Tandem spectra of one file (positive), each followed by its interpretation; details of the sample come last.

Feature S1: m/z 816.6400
strong (>30%): 133.0860 [C6H13O3+] 177.1122 [C8H17O4+]
medium (5-30%): 117.0911 [C6H13O2+] 184.0733 97.1010 [C7H13+] 111.1171 [C8H15+] 131.0705 [C6H11O3+]
weak (<5%): 221.1377 [C10H21O5+] 341.3419 175.0961
What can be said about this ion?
Likely formula C42H86O13 ([M+NH4]+, ion C42H90NO13+). RT = 11.8 min.
Possible structures for C42H86O13 [M+NH4]+ (probability): CCCCCCCCCCCCCCCCCCOCCOCCOCCOCCOCCOCCOCCOCCOCCOCCOCCOCCO: 0.49 | not listed: 0.51

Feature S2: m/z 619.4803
strong (>30%): 184.0733 [C5H15NO4P+]
medium (5-30%): 117.0100
weak (<5%): 589.2848
What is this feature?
Level 3: SM 28:1;O2 | C33H67N2O6P | [M+H]+. RT = 11.7 min

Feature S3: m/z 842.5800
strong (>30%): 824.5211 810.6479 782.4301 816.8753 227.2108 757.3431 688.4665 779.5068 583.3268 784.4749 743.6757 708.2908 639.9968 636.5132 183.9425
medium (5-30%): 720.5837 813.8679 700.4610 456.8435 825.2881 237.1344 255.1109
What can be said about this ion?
No annotation. RT = 14.1 min

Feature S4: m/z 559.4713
strong (>30%): 559.4706 [precursor]
medium (5-30%): 541.4610 [C36H61O3+]
weak (<5%): 317.2087 417.3728 [C28H49O2+] 523.4503 [C36H59O2+] 447.3472 [C28H47O4+] 319.2630 [C21H35O2+] 291.2321 [C19H31O2+] 403.3570 [C27H47O2+] 305.2484 [C20H33O2+] 461.3623 [C29H49O4+] 277.2161 [C18H29O2+] 475.3787 [C30H51O4+] 431.3902 500.2832 389.3417 [C26H45O2+] 433.3312 [C27H45O4+] 333.2798 [C22H37O2+] 375.3254 [C25H43O2+] 95.0853 [C7H11+] 279.2317 [C18H31O2+] 109.1012 [C8H13+]
What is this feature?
Composition C36H63O4+; not identified further. RT = 8.6 min

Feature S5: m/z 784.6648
strong (>30%): 264.2686 [C18H34N+] 184.0733
medium (5-30%): 282.2791 [C18H36NO+] 252.2686 [C17H34N+]
weak (<5%): 364.2918 236.2386 604.6038 363.2911 365.2953
What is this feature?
Level 3: HexCer 18:1;O2/22:0 | C46H89NO8 | [M+H]+. Double-bond positions are not determined. RT = 23.5 min

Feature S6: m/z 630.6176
strong (>30%): 262.2532 [C18H32N+]
medium (5-30%): 280.2637 [C18H34NO+] 250.2533 [C17H32N+] 264.2686 [C18H34N+]
Annotation?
Composition C42H80NO2+; not identified further. RT = 24.6 min

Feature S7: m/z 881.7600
strong (>30%): 881.7568 [precursor]
medium (5-30%): 577.5195 [C37H69O4+] 599.5015 625.5173 [C39H70NaO4+] 603.5355 [C39H71O4+]
weak (<5%): 597.4855 [C37H66NaO4+] 575.5051 [C37H67O4+] 579.5341 265.2525 [C18H33O+] 601.5174 95.0853 [C7H11+] 578.5221 109.1014 [C8H13+] 239.2370 [C16H31O+] 135.1174 [C10H15+] 626.5233 600.5107 97.1009
What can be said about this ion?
Likely formula C55H102O6 ([M+Na]+, ion C55H102NaO6+). RT = 28.2 min

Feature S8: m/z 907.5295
strong (>30%): 283.0191 [C6H13NaO9P+]
medium (5-30%): 647.5010 625.5186 339.2894 [C21H39O3+]
weak (<5%): 265.0087 [C6H11NaO8P+] 203.0529
Best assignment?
Likely formula C47H81O13P ([M+Na]+, ion C47H81NaO13P+). RT = 15.1 min

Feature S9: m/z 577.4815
strong (>30%): 577.4827 [precursor] 559.4719 [C36H63O4+] 541.4615 [C36H61O3+]
medium (5-30%): 139.1119 [C9H15O+] 523.4509 [C36H59O2+] 279.2319 [C18H31O2+] 433.3679 [C28H49O3+] 185.1175 [C10H17O3+] 121.1012 [C9H13+] 513.4673 [C35H61O2+] 95.0854 [C7H11+] 375.3619 [C26H47O+]
weak (<5%): 263.2374 [C18H31O+] 357.3511 [C26H45+] 203.1284 [C10H19O4+] 391.3575 [C26H47O2+] 97.1010 [C7H13+] 429.3728 [C29H49O2+] 415.3555 125.0963 [C8H13O+] 109.1011 [C8H13+] 289.2529 [C20H33O+]
What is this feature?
Composition C36H65O5+; not identified further. RT = 8.2 min

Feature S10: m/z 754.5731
strong (>30%): 363.2896 [C23H39O3+]
medium (5-30%): 392.2924 [C20H43NO4P+] 294.3155 [C20H40N+] 95.0853 [C7H11+]
weak (<5%): 109.1011 [C8H13+] 93.0696 121.1012
Which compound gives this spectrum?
Composition C43H81NO7P+; not identified further. RT = 22.4 min

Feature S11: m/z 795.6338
strong (>30%): 612.5695 736.5615 [C41H80NNaO6P+]
medium (5-30%): 146.9819 [C2H5NaO4P+]
weak (<5%): 795.6353 [precursor]
Identity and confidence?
Likely formula C44H89N2O6P ([M+Na]+, ion C44H89N2NaO6P+). RT = 22.8 min

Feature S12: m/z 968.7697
strong (>30%): 647.5033 [C43H67O4+] 337.2742 [C21H37O3+] 91.0540 [C7H7+] 119.0856 [C9H11+] 133.1014 [C10H13+] 105.0698 [C8H9+] 95.0854 [C7H11+] 623.5042 [C41H67O4+] 203.1798 [C15H23+] 131.0856 [C10H11+] 93.0697 [C7H9+] 121.1012 [C9H13+] 117.0699 [C9H9+] 145.1013 [C11H13+] 147.1171 [C11H15+] 107.0855 [C8H11+] 109.1011 [C8H13+] 129.0699 [C10H9+] 161.1326 [C12H17+] 171.1170 [C13H15+] 157.1014 [C12H13+] 159.1171 [C12H15+]
What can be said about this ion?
[M+NH4]+ of TG 60:12, C63H98O6 (rule-based lipid annotation). RT = 26.3 min

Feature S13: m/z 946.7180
strong (>30%): 264.2686 [C18H34N+]
medium (5-30%): 282.2793 [C18H36NO+] 252.2689 [C17H34N+] 604.6017 [C40H78NO2+]
weak (<5%): 184.0725 236.2374
Identity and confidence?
Likely formula C52H99NO13 ([M+H]+, ion C52H100NO13+). RT = 23.2 min

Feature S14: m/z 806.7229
strong (>30%): 507.4415 [C32H59O4+] 521.4574 [C33H61O4+] 547.4728 [C35H63O4+] 533.4570 [C34H61O4+] 563.5043 [C36H67O4+] 509.4569 [C32H61O4+] 589.5203 [C38H69O4+] 95.0854 [C7H11+] 561.4891 [C36H65O4+] 535.4728 [C34H63O4+] 109.1012 [C8H13+]
medium (5-30%): 135.1171 [C10H15+] 121.1013 [C9H13+] 123.1170 [C9H15+] 97.1011 [C7H13+] 265.2529 [C18H33O+] 575.5042 [C37H67O4+] 519.4415 [C33H59O4+] 251.2375 [C17H31O+] 149.1329 [C11H17+] 111.1169 [C8H15+] 137.1328 [C10H17+]
What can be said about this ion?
[M+NH4]+ of TG 47:2, C50H92O6 (rule-based lipid annotation). RT = 26.9 min

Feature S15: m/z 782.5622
strong (>30%): 184.0735 146.9819 [C2H5NaO4P+] 599.5012 [C37H68NaO4+] 577.5192 [C37H69O4+]
medium (5-30%): 723.4942 [C39H73NaO8P+] 467.2541 [C23H41NaO6P+]
weak (<5%): 782.5674 [precursor] 124.9999 265.2526
Best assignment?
Composition C42H82NNaO8P+; not identified further. RT = 20.6 min

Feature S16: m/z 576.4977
strong (>30%): 107.0491 [C7H7O+] 279.2315 [C18H31O2+]
medium (5-30%): 95.0851 [C7H11+] 559.4713 [C36H63O4+] 123.1164 [C9H15+] 296.8631 137.1319 [C10H17+] 213.0928 414.1636 308.1217 109.1010 [C8H13+] 163.1479 [C12H19+] 443.2413 173.1340 119.0822 500.9425 541.4738 510.8278 396.4041 175.7978 563.4265 344.3339
Identity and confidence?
Composition C36H66NO4+; not identified further. RT = 12.0 min

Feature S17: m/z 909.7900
strong (>30%): 909.7877 [precursor]
medium (5-30%): 605.5510 [C39H73O4+] 627.5325 [C39H72NaO4+] 625.5169 [C39H70NaO4+] 603.5353 [C39H71O4+]
weak (<5%): 607.5646 265.2528 [C18H33O+] 629.5493 95.0854 [C7H11+] 653.5471 [C41H74NaO4+] 109.1012 [C8H13+] 631.5653 626.5197 606.5528 628.5404 135.1169 [C10H15+] 97.1009 [C7H13+] 599.5026 604.5342 123.1169 [C9H15+] 121.1014
Best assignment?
Likely formula C57H106O6 ([M+Na]+, ion C57H106NaO6+). RT = 28.7 min

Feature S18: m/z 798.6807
strong (>30%): 264.2688 [C18H34N+]
medium (5-30%): 184.0735 739.5610 252.2685 [C17H34N+] 282.2795 [C18H36NO+] 593.5883 [C39H77O3+] 146.9820 618.6199 [C41H80NO2+] 250.2525 [C17H32N+]
Best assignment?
[M+H]+ of HexCer 18:1;O2/23:0, C47H91NO8 (rule-based lipid annotation). RT = 24.0 min

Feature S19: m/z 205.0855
strong (>30%): 93.0696 [C7H9+] 149.1324 107.0854 [C8H11+] 121.1010 [C9H13+] 135.1169
medium (5-30%): 109.1014 123.1172 205.0881 [precursor] 95.0853 172.8126 162.1227
What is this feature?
Composition C12H13O3+; not identified further. RT = 29.2 min

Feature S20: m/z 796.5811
strong (>30%): 184.0735 [C5H15NO4P+] 655.5667 [C43H75O4+]
medium (5-30%): 369.3363 [C23H45O3+] 796.5754 612.5695 613.5741 736.5617 [C43H79NO6P+]
weak (<5%): 203.1797 [C15H23+] 737.5653 119.0855 330.2798 95.0853 125.0000
Identity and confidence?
Composition C45H83NO8P+; not identified further. RT = 22.6 min

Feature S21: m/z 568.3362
strong (>30%): 509.2637 [C25H43NaO7P+] 104.1069 [C5H14NO+]
medium (5-30%): 146.9819 [C2H5NaO4P+]
weak (<5%): 363.2896 [C23H39O3+] 568.3381 [precursor]
What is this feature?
Likely formula C28H52NO7P ([M+Na]+, ion C28H52NNaO7P+). RT = 7.3 min

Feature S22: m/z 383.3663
strong (>30%): 383.3663 [precursor]
medium (5-30%): 147.1170 [C11H15+] 161.1326 [C12H17+] 135.1171 [C10H15+] 175.1483 [C13H19+] 109.1012 [C8H13+] 149.1326 [C11H17+] 215.1796 [C16H23+] 243.2109 [C18H27+] 189.1641 [C14H21+] 95.0854 [C7H11+] 273.2578 [C20H33+] 257.2268 [C19H29+] 203.1797 [C15H23+] 123.1170 [C9H15+]
weak (<5%): 163.1483 [C12H19+] 121.1012 [C9H13+] 301.2891 [C22H37+] 229.1952 [C17H25+] 97.1011 [C7H13+] 247.2424 [C18H31+] 133.1013 [C10H13+]
What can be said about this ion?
Composition C28H47+; not identified further. Likely class: Steroids and steroid derivatives. RT = 28.7 min

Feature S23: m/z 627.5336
strong (>30%): 341.3049 [C21H41O3+] 627.5347 [precursor] 95.0853 [C7H11+]
medium (5-30%): 119.0855 [C9H11+] 203.1796 [C15H23+] 109.1011 [C8H13+] 133.1013 [C10H13+] 91.0539 [C7H7+] 105.0698 [C8H9+] 93.0696 [C7H9+] 123.1168 [C9H15+] 395.3152 [C24H43O4+] 97.1010 [C7H13+] 121.1011 [C9H13+] 147.1168 [C11H15+] 131.0855 [C10H11+] 107.0854 [C8H11+] 117.0699 [C9H9+] 145.1012 [C11H13+] 269.2263 [C20H29+] 267.2681 [C18H35O+] 161.1324 [C12H17+]
Which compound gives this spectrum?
Composition C41H71O4+; not identified further. Likely class: Glycerolipids. RT = 17.0 min

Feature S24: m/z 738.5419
strong (>30%): 361.2737 [C23H37O3+] 378.2769 [C19H41NO4P+]
medium (5-30%): 280.2999 [C19H38N+] 203.1796 [C15H23+] 119.0856 [C9H11+] 129.0547 [C6H9O3+] 133.1013 [C10H13+] 91.0540 [C7H7+] 105.0697 [C8H9+] 95.0853 [C7H11+] 121.1012 [C9H13+] 269.2265 [C20H29+] 93.0696 [C7H9+] 131.0855 [C10H11+] 107.0854 [C8H11+] 117.0698 [C9H9+] 109.1011 [C8H13+] 147.1169 [C11H15+] 171.1169 [C13H15+] 135.1170 [C10H15+] 157.1011 [C12H13+]
weak (<5%): 145.1013 [C11H13+]
What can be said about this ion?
Composition C42H77NO7P+; not identified further. RT = 21.2 min

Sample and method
Organism or sample type: Homo sapiens
MS platform: LTQ Velos ETD
Material: blood plasma
Method: LC-MS/MS lipidomics, positive mode
Clinical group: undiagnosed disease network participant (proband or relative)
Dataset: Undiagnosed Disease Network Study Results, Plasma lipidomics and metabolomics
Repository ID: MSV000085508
